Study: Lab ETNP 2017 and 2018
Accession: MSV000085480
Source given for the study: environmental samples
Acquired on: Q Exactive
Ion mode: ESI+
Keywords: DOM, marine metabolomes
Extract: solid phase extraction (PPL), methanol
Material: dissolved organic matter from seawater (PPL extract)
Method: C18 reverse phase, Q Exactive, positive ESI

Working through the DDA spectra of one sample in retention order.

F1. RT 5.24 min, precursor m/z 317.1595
> 119.086 6 (C9H11+)
> 129.070 5 (C10H9+)
> 143.086 5 (C11H11+)
> 147.080 30 (C10H11O+)
> 161.096 34 (C11H13O+)
> 171.080 11 (C12H11O+)
> 179.107 12 (C11H15O2+)
> 189.091 100 (C12H13O2+)
> 193.122 9 (C12H17O2+)
> 207.102 7 (C12H15O3+)
> 217.086 13 (C13H13O3+)
> 221.117 75 (C13H17O3+ (loss of C2H8O4))
> 249.112 27 (C14H17O4+ (loss of CH8O3))
> 253.143 10 (C14H21O4+ (loss of CH2O2 + H2O))
Interpretation: Composition C15H25O7+; not identified further.

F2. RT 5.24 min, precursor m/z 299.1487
> 119.086 10 (C9H11+)
> 129.070 6 (C10H9+)
> 133.101 5 (C10H13+)
> 143.086 7 (C11H11+)
> 147.080 38 (C10H11O+)
> 161.096 43 (C11H13O+)
> 171.080 13 (C12H11O+)
> 179.107 14 (C11H15O2+)
> 189.091 100 (C12H13O2+)
> 193.122 10 (C12H17O2+)
> 217.086 10 (C13H13O3+ (loss of C2H10O3))
> 221.117 72 (C13H17O3+ (loss of C2H6O3))
> 249.112 17 (C14H17O4+ (loss of CH6O2))
> 253.143 9 (C14H21O4+ (loss of CH2O2))
Interpretation: Ion C15H23O6+, likely [M+H]+ of C15H22O6; structure open.

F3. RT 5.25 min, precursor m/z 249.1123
> 117.070 15 (C9H9+)
> 119.086 15 (C9H11+)
> 129.070 23 (C10H9+)
> 133.101 23 (C10H13+)
> 143.086 26 (C11H11+)
> 145.101 11
> 147.080 96 (C10H11O+)
> 161.096 84 (C11H13O+ (loss of C3H4O3))
> 171.080 34 (C12H11O+ (loss of C2H6O3))
> 175.075 14 (C11H11O2+ (loss of C3H6O2))
> 189.091 100 (C12H13O2+ (loss of C2H4O2))
> 217.086 45 (C13H13O3+ (loss of CH4O))
> 221.117 32 (C13H17O3+ (loss of CO))
> 249.111 36 (precursor)
Interpretation: Composition C14H17O4+; not identified further.

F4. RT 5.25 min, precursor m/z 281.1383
> 119.086 14 (C9H11+)
> 129.070 19 (C10H9+)
> 143.086 20 (C11H11+)
> 147.080 50 (C10H11O+)
> 161.096 55 (C11H13O+)
> 171.080 39 (C12H11O+)
> 175.075 16 (C11H11O2+)
> 189.091 100 (C12H13O2+ (loss of C3H8O3))
> 203.107 15 (C13H15O2+ (loss of C2H6O3))
> 217.086 35 (C13H13O3+ (loss of C2H8O2))
> 221.117 43 (C13H17O3+ (loss of C2H4O2))
> 231.102 14 (C14H15O3+ (loss of CH6O2))
> 235.133 11 (C14H19O3+ (loss of CH2O2))
> 249.112 50 (C14H17O4+ (loss of CH4O))
Interpretation: Composition C15H21O5+; not identified further.

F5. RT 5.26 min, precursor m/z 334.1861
> 147.080 18 (C10H11O+)
> 161.096 23 (C11H13O+)
> 171.080 10 (C12H11O+)
> 179.107 10 (C11H15O2+)
> 189.091 99 (C12H13O2+)
> 193.122 8 (C12H17O2+)
> 217.086 15 (C13H13O3+)
> 221.117 100 (C13H17O3+)
> 231.102 7 (C14H15O3+)
> 235.097 6 (C13H15O4+ (loss of C2H13NO3))
> 239.128 12 (C13H19O4+ (loss of C2H9NO3))
> 249.112 50 (C14H17O4+ (loss of CH11NO3))
> 253.143 38 (C14H21O4+ (loss of CH7NO3))
> 267.122 6 (C14H19O5+ (loss of CH9NO2))
Interpretation: Ion C15H28NO7+, likely [M+NH4]+ of C15H24O7; structure open.

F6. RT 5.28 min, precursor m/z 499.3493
> 96.081 20 (C6H10N+)
> 100.112 22 (C6H14N+)
> 114.091 44 (C6H12NO+)
> 129.091 31 (C7H13O2+)
> 182.154 29 (C11H20NO+)
> 206.118 21 (C12H16NO2+)
> 210.149 100 (C12H20NO2+)
> 224.128 29 (C12H18NO3+)
> 244.202 22 (C12H26N3O2+)
> 256.154 28 (C13H22NO4+)
> 337.212 24 (C18H29N2O4+)
> 372.286 19 (C19H38N3O4+)
> 482.322 32 (C25H44N3O6+ (loss of NH3))
> 499.349 52 (precursor)
Interpretation: Ion C25H47N4O6+, likely [M+H]+ of C25H46N4O6; structure open. Likely class: Fatty Acyls.

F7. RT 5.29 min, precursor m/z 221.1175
> 105.070 34 (C8H9+)
> 119.049 19 (C8H7O+)
> 119.086 44 (C9H11+)
> 133.065 24 (C9H9O+ (loss of C4H8O2))
> 133.101 47 (C10H13+ (loss of C3H4O3))
> 147.081 95 (C10H11O+ (loss of C3H6O2))
> 147.117 23 (C11H15+ (loss of C2H2O3))
> 161.060 31 (C10H9O2+ (loss of C3H8O))
> 161.096 100 (C11H13O+ (loss of C2H4O2))
> 175.075 23 (C11H11O2+ (loss of C2H6O))
> 175.112 34 (C12H15O+ (loss of CH2O2))
> 189.090 55 (C12H13O2+ (loss of CH4O))
> 203.106 22
> 221.117 56 (precursor)
Interpretation: Composition C13H17O3+; not identified further.

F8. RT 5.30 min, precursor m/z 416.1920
> 257.117 39 (C16H17O3+)
> 275.128 42 (C16H19O4+)
> 285.112 38 (C17H17O4+)
> 289.107 34 (C16H17O5+)
> 303.122 65 (C17H19O5+)
> 317.138 47 (C18H21O5+ (loss of CH9NO4))
> 321.133 54 (C17H21O6+ (loss of C2H9NO3))
> 331.118 41 (C18H19O6+ (loss of CH11NO3))
> 335.149 65 (C18H23O6+ (loss of CH7NO3))
> 349.128 47 (C18H21O7+ (loss of CH9NO2))
> 353.160 42 (C18H25O7+ (loss of CH5NO2))
> 363.144 85 (C19H23O7+ (loss of 2 H2O + NH3))
> 367.139 48 (C18H23O8+ (loss of CH7NO))
> 381.155 100 (C19H25O8+ (loss of H2O + NH3))
Interpretation: Ion C19H30NO9+, likely [M+NH4]+ of C19H26O9; structure open.

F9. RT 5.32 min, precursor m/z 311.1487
> 145.101 46
> 159.081 61 (C11H11O+)
> 173.096 92 (C12H13O+)
> 187.112 55 (C13H15O+)
> 191.107 47 (C12H15O2+)
> 201.091 100 (C13H13O2+)
> 205.123 48 (C13H17O2+)
> 215.107 87 (C14H15O2+ (loss of C2H8O4))
> 219.101 70 (C13H15O3+ (loss of C3H8O3))
> 233.117 91 (C14H17O3+ (loss of C2H6O3))
> 243.102 61 (C15H15O3+ (loss of CH8O3))
> 261.112 57 (C15H17O4+ (loss of CH6O2))
> 275.128 59 (C16H19O4+ (loss of 2 H2O))
> 293.139 56 (C16H21O5+ (loss of H2O))
Interpretation: Ion C16H23O6+, likely [M+H]+ of C16H22O6; structure open.

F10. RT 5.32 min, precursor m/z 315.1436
> 131.086 11 (C10H11+)
> 145.065 38 (C10H9O+)
> 159.081 58 (C11H11O+)
> 177.091 15 (C11H13O2+)
> 187.075 100 (C12H11O2+)
> 191.107 12 (C12H15O2+)
> 205.086 17 (C12H13O3+)
> 215.070 28 (C13H11O3+)
> 219.102 36 (C13H15O3+ (loss of C2H8O4))
> 233.081 23 (C13H13O4+ (loss of C2H10O3))
> 247.096 65 (C14H15O4+ (loss of CH8O3))
> 265.107 11 (C14H17O5+ (loss of CH6O2))
> 279.122 7 (C15H19O5+ (loss of 2 H2O))
> 283.117 7 (C14H19O6+ (loss of CH4O))
Interpretation: Ion C15H23O7+, likely [M+H]+ of C15H22O7; structure open.

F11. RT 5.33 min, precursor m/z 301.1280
> 109.065 15 (C7H9O+)
> 137.060 100 (C8H9O2+)
> 163.075 3
> 191.070 5 (C11H11O3+)
> 219.065 5 (C12H11O4+ (loss of C2H10O3))
> 223.096 7 (C12H15O4+ (loss of C2H6O3))
> 251.091 12 (C13H15O5+ (loss of CH6O2))
> 269.102 8 (C13H17O6+ (loss of CH4O))
Interpretation: Ion C14H21O7+, likely [M+H]+ of C14H20O7; structure open.
Structure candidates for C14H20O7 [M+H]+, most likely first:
0.12 COC12CC3OC(C)(C1O)C1(O2)C(C)OC(=O)CC31OC
0.88 something else

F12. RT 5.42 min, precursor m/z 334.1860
> 161.096 27 (C11H13O+)
> 175.075 29 (C11H11O2+)
> 179.107 40 (C11H15O2+)
> 189.091 100 (C12H13O2+)
> 207.102 53 (C12H15O3+)
> 217.086 32 (C13H13O3+)
> 221.117 63 (C13H17O3+)
> 235.096 35 (C13H15O4+ (loss of C2H13NO3))
> 239.128 80 (C13H19O4+ (loss of C2H9NO3))
> 249.112 95 (C14H17O4+ (loss of CH11NO3))
> 253.107 26 (C13H17O5+ (loss of C2H11NO2))
> 267.122 30 (C14H19O5+ (loss of CH9NO2))
> 281.138 50 (C15H21O5+ (loss of 2 H2O + NH3))
> 299.148 25 (C15H23O6+ (loss of H2O + NH3))
Interpretation: Ion C15H28NO7+, likely [M+NH4]+ of C15H24O7; structure open.

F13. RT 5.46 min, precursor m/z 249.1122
> 119.086 24 (C9H11+)
> 129.070 31 (C10H9+)
> 143.086 31 (C11H11+)
> 147.080 42 (C10H11O+)
> 161.096 48 (C11H13O+ (loss of C3H4O3))
> 171.081 29 (C12H11O+ (loss of C2H6O3))
> 175.076 43 (C11H11O2+ (loss of C3H6O2))
> 189.091 100 (C12H13O2+ (loss of C2H4O2))
> 189.127 19
> 203.106 29 (C13H15O2+ (loss of CH2O2))
> 217.086 98 (C13H13O3+ (loss of CH4O))
> 231.101 23 (C14H15O3+ (loss of H2O))
> 231.137 24
> 249.113 49 (precursor)
Interpretation: Composition C14H17O4+; not identified further.

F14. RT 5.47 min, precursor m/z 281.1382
> 147.080 52 (C10H11O+)
> 161.096 66 (C11H13O+)
> 171.080 37 (C12H11O+)
> 175.075 54 (C11H11O2+)
> 189.091 100 (C12H13O2+ (loss of C3H8O3))
> 203.106 78 (C13H15O2+ (loss of C2H6O3))
> 207.102 40 (C12H15O3+ (loss of C3H6O2))
> 217.086 64 (C13H13O3+ (loss of C2H8O2))
> 221.117 57 (C13H17O3+ (loss of C2H4O2))
> 222.149 61
> 231.101 40 (C14H15O3+ (loss of CH6O2))
> 249.111 57
> 263.128 50 (C15H19O4+ (loss of H2O))
> 281.139 44 (precursor)
Interpretation: Composition C15H21O5+; not identified further.

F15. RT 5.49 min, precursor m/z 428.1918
> 207.102 28 (C12H15O3+)
> 273.113 30
> 287.128 35 (C17H19O4+)
> 315.122 44 (C18H19O5+)
> 329.138 37 (C19H21O5+ (loss of CH9NO4))
> 333.133 44 (C18H21O6+ (loss of C2H9NO3))
> 347.150 56 (C19H23O6+ (loss of CH7NO3))
> 351.144 29 (C18H23O7+ (loss of C2H7NO2))
> 361.129 32 (C19H21O7+ (loss of CH9NO2))
> 365.160 39 (C19H25O7+ (loss of CH5NO2))
> 375.143 60 (C20H23O7+ (loss of 2 H2O + NH3))
> 379.139 37 (C19H23O8+ (loss of CH7NO))
> 393.154 100 (C20H25O8+ (loss of H2O + NH3))
> 411.166 41 (C20H27O9+ (loss of NH3))
Interpretation: Ion C20H30NO9+, likely [M+NH4]+ of C20H26O9; structure open.

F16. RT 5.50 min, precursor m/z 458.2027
> 257.117 42
> 285.112 45
> 299.127 47 (C18H19O4+)
> 317.139 56 (C18H21O5+)
> 327.122 43 (C19H19O5+)
> 345.133 65 (C19H21O6+)
> 359.149 67 (C20H23O6+ (loss of CH9NO4))
> 363.144 67 (C19H23O7+ (loss of C2H9NO3))
> 373.128 43 (C20H21O7+ (loss of CH11NO3))
> 377.160 81 (C20H25O7+ (loss of CH7NO3))
> 391.139 59 (C20H23O8+ (loss of CH9NO2))
> 405.152 89
> 409.150 44 (C20H25O9+ (loss of CH7NO))
> 423.166 100 (C21H27O9+ (loss of H2O + NH3))
Interpretation: Ion C21H32NO10+, likely [M+NH4]+ of C21H28O10; structure open.

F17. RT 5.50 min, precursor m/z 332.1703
> 159.081 46 (C11H11O+)
> 177.091 16 (C11H13O2+)
> 187.075 67 (C12H11O2+)
> 191.107 42 (C12H15O2+)
> 205.086 32 (C12H13O3+)
> 215.070 69 (C13H11O3+)
> 219.102 67 (C13H15O3+)
> 233.081 31 (C13H13O4+ (loss of C2H13NO3))
> 237.112 15 (C13H17O4+ (loss of C2H9NO3))
> 247.096 100 (C14H15O4+ (loss of CH11NO3))
> 251.128 15 (C14H19O4+ (loss of CH7NO3))
> 265.107 38 (C14H17O5+ (loss of CH9NO2))
> 279.122 36 (C15H19O5+ (loss of 2 H2O + NH3))
> 297.133 16 (C15H21O6+ (loss of H2O + NH3))
Interpretation: Ion C15H26NO7+, likely [M+NH4]+ of C15H22O7; structure open.

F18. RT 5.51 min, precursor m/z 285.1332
> 133.065 23 (C9H9O+)
> 147.080 59 (C10H11O+)
> 161.096 52 (C11H13O+)
> 165.091 38 (C10H13O2+)
> 171.080 21 (C12H11O+)
> 179.107 21 (C11H15O2+)
> 189.091 100 (C12H13O2+ (loss of C2H8O4))
> 193.086 61 (C11H13O3+ (loss of C3H8O3))
> 207.102 85 (C12H15O3+ (loss of C2H6O3))
> 217.086 36 (C13H13O3+ (loss of CH8O3))
> 221.117 25 (C13H17O3+ (loss of CH2O2 + H2O))
> 235.097 42 (C13H15O4+ (loss of CH6O2))
> 249.112 29 (C14H17O4+ (loss of 2 H2O))
> 253.106 21 (C13H17O5+ (loss of CH4O))
Interpretation: Ion C14H21O6+, likely [M+H]+ of C14H20O6; structure open.

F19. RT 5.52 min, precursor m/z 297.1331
> 131.086 43 (C10H11+)
> 159.081 87 (C11H11O+)
> 173.096 43 (C12H13O+)
> 177.091 67 (C11H13O2+)
> 187.075 80 (C12H11O2+)
> 191.107 64 (C12H15O2+)
> 201.091 42 (C13H13O2+ (loss of C2H8O4))
> 205.086 76 (C12H13O3+ (loss of C3H8O3))
> 219.102 100 (C13H15O3+ (loss of C2H6O3))
> 233.117 41 (C14H17O3+ (loss of CH2O2 + H2O))
> 237.111 47
> 247.096 64 (C14H15O4+ (loss of CH6O2))
> 265.106 42 (C14H17O5+ (loss of CH4O))
> 279.123 43 (C15H19O5+ (loss of H2O))
Interpretation: Composition C15H21O6+; not identified further.

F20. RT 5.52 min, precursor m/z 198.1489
> 79.054 3 (C6H7+)
> 81.070 3 (C6H9+)
> 95.049 2
> 95.086 10 (C7H11+)
> 96.052 2
> 107.086 2
> 109.101 4 (C8H13+ (loss of C3H7NO2))
> 110.097 5 (C7H12N+ (loss of C4H8O2))
> 138.091 3 (C8H12NO+ (loss of C3H8O))
> 152.079 4
> 152.143 20 (C10H18N+ (loss of CH2O2))
> 170.154 3 (C10H20NO+ (loss of CO))
> 180.138 64 (C11H18NO+ (loss of H2O))
> 198.149 100 (precursor)
Interpretation: Composition C11H20NO2+; not identified further.

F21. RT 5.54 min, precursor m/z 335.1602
> 164.071 68 (C9H10NO2+)
> 175.075 24 (C11H11O2+)
> 196.097 43 (C10H14NO3+)
> 215.106 17 (C14H15O2+)
> 229.122 21 (C15H17O2+)
> 230.118 19 (C14H16NO2+)
> 243.135 17 (C11H19N2O4+ (loss of C6H4O))
> 258.113 61 (C15H16NO3+ (loss of C2H7NO2))
> 271.134 19
> 286.107 87 (C16H16NO4+ (loss of CH7NO))
> 289.144 20
> 303.133 45
> 317.140 26
> 318.134 100 (C17H20NO5+ (loss of NH3))
Interpretation: Composition C17H23N2O5+; not identified further.

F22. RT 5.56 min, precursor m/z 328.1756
> 218.089 23
> 222.114 20
> 233.117 18 (C14H17O3+ (loss of C2H9NO3))
> 236.098 15
> 246.084 18
> 247.133 22 (C15H19O3+ (loss of CH7NO3))
> 264.093 16
> 265.144 19 (C15H21O4+ (loss of CH5NO2))
> 275.128 21 (C16H19O4+ (loss of 2 H2O + NH3))
> 293.138 50 (C16H21O5+ (loss of H2O + NH3))
> 296.116 25
> 296.149 100 (C15H22NO5+ (loss of CH4O))
> 311.148 36 (C16H23O6+ (loss of NH3))
> 328.178 23 (precursor)
Interpretation: Composition C16H26NO6+; not identified further.

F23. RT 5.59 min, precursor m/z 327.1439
> 171.080 31 (C12H11O+)
> 185.096 35 (C13H13O+)
> 189.091 63 (C12H13O2+)
> 203.106 46 (C13H15O2+)
> 213.091 45 (C14H13O2+)
> 217.086 65 (C13H13O3+)
> 231.102 95 (C14H15O3+ (loss of C2H8O4))
> 235.096 39 (C13H15O4+ (loss of C3H8O3))
> 249.112 61 (C14H17O4+ (loss of C2H6O3))
> 259.096 100 (C15H15O4+ (loss of CH8O3))
> 263.128 35 (C15H19O4+ (loss of CH2O2 + H2O))
> 277.107 51 (C15H17O5+ (loss of CH6O2))
> 291.122 38 (C16H19O5+ (loss of 2 H2O))
> 309.133 69 (C16H21O6+ (loss of H2O))
Interpretation: Ion C16H23O7+, likely [M+H]+ of C16H22O7; structure open.

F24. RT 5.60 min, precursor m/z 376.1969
> 189.091 16 (C12H13O2+)
> 213.091 23 (C14H13O2+)
> 217.086 19
> 231.102 46 (C14H15O3+)
> 235.097 21
> 245.117 17 (C15H17O3+)
> 249.112 24 (C14H17O4+)
> 253.107 23
> 259.096 68 (C15H15O4+)
> 263.127 24 (C15H19O4+)
> 277.107 28 (C15H17O5+ (loss of C2H13NO3))
> 291.086 16
> 291.122 38 (C16H19O5+ (loss of CH11NO3))
> 309.133 100 (C16H21O6+ (loss of CH9NO2))
Interpretation: Ion C17H30NO8+, likely [M+NH4]+ of C17H26O8; structure open.

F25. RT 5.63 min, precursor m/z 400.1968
> 245.117 27
> 259.132 32 (C16H19O3+)
> 287.128 46 (C17H19O4+)
> 301.143 39 (C18H21O4+ (loss of CH9NO4))
> 305.138 40 (C17H21O5+ (loss of C2H9NO3))
> 319.154 63 (C18H23O5+ (loss of CH7NO3))
> 333.133 32 (C18H21O6+ (loss of CH9NO2))
> 337.127 29 (C17H21O7+ (loss of C2H9NO))
> 337.164 36 (C18H25O6+ (loss of CH5NO2))
> 347.149 64 (C19H23O6+ (loss of 2 H2O + NH3))
> 351.145 34 (C18H23O7+ (loss of CH7NO))
> 365.121 36
> 365.160 100 (C19H25O7+ (loss of H2O + NH3))
> 383.173 46
Interpretation: Ion C19H30NO8+, likely [M+NH4]+ of C19H26O8; structure open.

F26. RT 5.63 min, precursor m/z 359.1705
> 175.075 17 (C11H11O2+)
> 189.091 13 (C12H13O2+)
> 203.070 28
> 207.065 11
> 213.091 9 (C14H13O2+)
> 221.081 27
> 221.116 10
> 231.101 9 (C14H15O3+)
> 245.117 9 (C15H17O3+)
> 249.076 33
> 259.096 12 (C15H15O4+)
> 267.086 32
> 281.102 100 (C14H17O6+ (loss of C3H10O2))
> 309.134 8 (C16H21O6+ (loss of CH6O2))
Interpretation: Composition C17H27O8+; not identified further. Another ion of the same compound would help confirm this.

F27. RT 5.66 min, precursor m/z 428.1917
> 269.117 33 (C17H17O3+)
> 287.128 34 (C17H19O4+)
> 301.143 33 (C18H21O4+)
> 315.122 40 (C18H19O5+)
> 329.138 34 (C19H21O5+ (loss of CH9NO4))
> 333.133 47 (C18H21O6+ (loss of C2H9NO3))
> 347.149 61 (C19H23O6+ (loss of CH7NO3))
> 351.144 29 (C18H23O7+ (loss of C2H7NO2))
> 361.128 44 (C19H21O7+ (loss of CH9NO2))
> 365.160 41 (C19H25O7+ (loss of CH5NO2))
> 375.143 63 (C20H23O7+ (loss of 2 H2O + NH3))
> 379.139 33 (C19H23O8+ (loss of CH7NO))
> 393.153 100 (C20H25O8+ (loss of H2O + NH3))
> 411.165 43 (C20H27O9+ (loss of NH3))
Interpretation: Ion C20H30NO9+, likely [M+NH4]+ of C20H26O9; structure open.

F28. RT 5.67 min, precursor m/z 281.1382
> 105.070 28 (C8H9+)
> 147.080 46 (C10H11O+)
> 161.096 59 (C11H13O+)
> 175.075 34 (C11H11O2+)
> 175.112 31 (C12H15O+)
> 189.091 81 (C12H13O2+ (loss of C3H8O3))
> 203.107 100 (C13H15O2+ (loss of C2H6O3))
> 217.122 29 (C14H17O2+ (loss of CH2O2 + H2O))
> 221.117 50 (C13H17O3+ (loss of C2H4O2))
> 231.102 68 (C14H15O3+ (loss of CH6O2))
> 235.132 31 (C14H19O3+ (loss of CH2O2))
> 249.111 46
> 263.128 52 (C15H19O4+ (loss of H2O))
> 281.138 43 (precursor)
Interpretation: Ion C15H21O5+, likely [M+H]+ of C15H20O5; structure open.

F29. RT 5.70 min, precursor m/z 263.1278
> 105.070 13 (C8H9+)
> 133.065 20 (C9H9O+)
> 143.086 24 (C11H11+)
> 157.101 23 (C12H13+)
> 161.060 16 (C10H9O2+)
> 161.096 16 (C11H13O+)
> 175.112 13 (C12H15O+ (loss of C3H4O3))
> 185.096 30 (C13H13O+ (loss of C2H6O3))
> 189.091 25 (C12H13O2+ (loss of C3H6O2))
> 203.107 100 (C13H15O2+ (loss of C2H4O2))
> 213.091 14 (C14H13O2+ (loss of CH6O2))
> 217.122 13 (C14H17O2+ (loss of CH2O2))
> 231.101 74 (C14H15O3+ (loss of CH4O))
> 263.127 32 (precursor)
Interpretation: Composition C15H19O4+; not identified further.

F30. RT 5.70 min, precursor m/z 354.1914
> 80.048 17
> 88.038 37
> 95.084 30
> 175.112 16 (C12H15O+)
> 202.122 25 (C13H16NO+)
> 220.097 19 (C12H14NO3+)
> 234.149 17 (C14H20NO2+)
> 248.092 33
> 262.143 24
> 280.118 34 (C14H18NO5+ (loss of C4H10O))
> 294.169 82 (C16H24NO4+ (loss of C2H4O2))
> 319.154 19 (C18H23O5+ (loss of H2O + NH3))
> 322.128 22
> 354.192 100 (precursor)
Interpretation: Composition C18H28NO6+; not identified further.

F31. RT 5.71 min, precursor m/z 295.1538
> 143.086 20 (C11H11+)
> 147.081 10 (C10H11O+)
> 157.101 21 (C12H13+)
> 161.096 13 (C11H13O+)
> 175.075 14 (C11H11O2+)
> 185.096 26 (C13H13O+)
> 189.091 19 (C12H13O2+)
> 203.107 100 (C13H15O2+ (loss of C3H8O3))
> 213.091 10 (C14H13O2+ (loss of C2H10O3))
> 217.122 13 (C14H17O2+ (loss of C2H6O3))
> 231.102 48 (C14H15O3+ (loss of C2H8O2))
> 235.133 11 (C14H19O3+ (loss of C2H4O2))
> 249.112 16 (C14H17O4+ (loss of C2H6O))
> 263.128 32 (C15H19O4+ (loss of CH4O))
Interpretation: Composition C16H23O5+; not identified further.

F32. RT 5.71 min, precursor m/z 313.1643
> 143.085 16 (C11H11+)
> 149.060 26 (C9H9O2+)
> 161.060 16 (C10H9O2+)
> 161.096 16 (C11H13O+)
> 175.075 30
> 185.096 25 (C13H13O+)
> 189.091 27
> 203.070 27
> 203.107 100 (C13H15O2+)
> 231.102 65 (C14H15O3+ (loss of C2H10O3))
> 235.096 31 (C13H15O4+ (loss of C3H10O2))
> 235.133 17 (C14H19O3+ (loss of C2H6O3))
> 249.112 25 (C14H17O4+ (loss of C2H8O2))
> 263.127 55 (C15H19O4+ (loss of CH6O2))
Interpretation: Ion C16H25O6+, likely [M+H]+ of C16H24O6; structure open.

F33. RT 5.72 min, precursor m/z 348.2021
> 161.096 7 (C11H13O+)
> 185.096 16 (C13H13O+)
> 189.091 10 (C12H13O2+)
> 203.071 7
> 203.107 70 (C13H15O2+)
> 217.122 7 (C14H17O2+)
> 231.102 55 (C14H15O3+)
> 235.133 13 (C14H19O3+)
> 245.117 8 (C15H17O3+)
> 249.112 22 (C14H17O4+ (loss of C2H13NO3))
> 263.128 100 (C15H19O4+ (loss of CH11NO3))
> 267.159 8 (C15H23O4+ (loss of CH7NO3))
> 277.143 16 (C16H21O4+ (loss of H9NO3))
> 295.153 30 (C16H23O5+ (loss of 2 H2O + NH3))
Interpretation: Ion C16H30NO7+, likely [M+NH4]+ of C16H26O7; structure open.
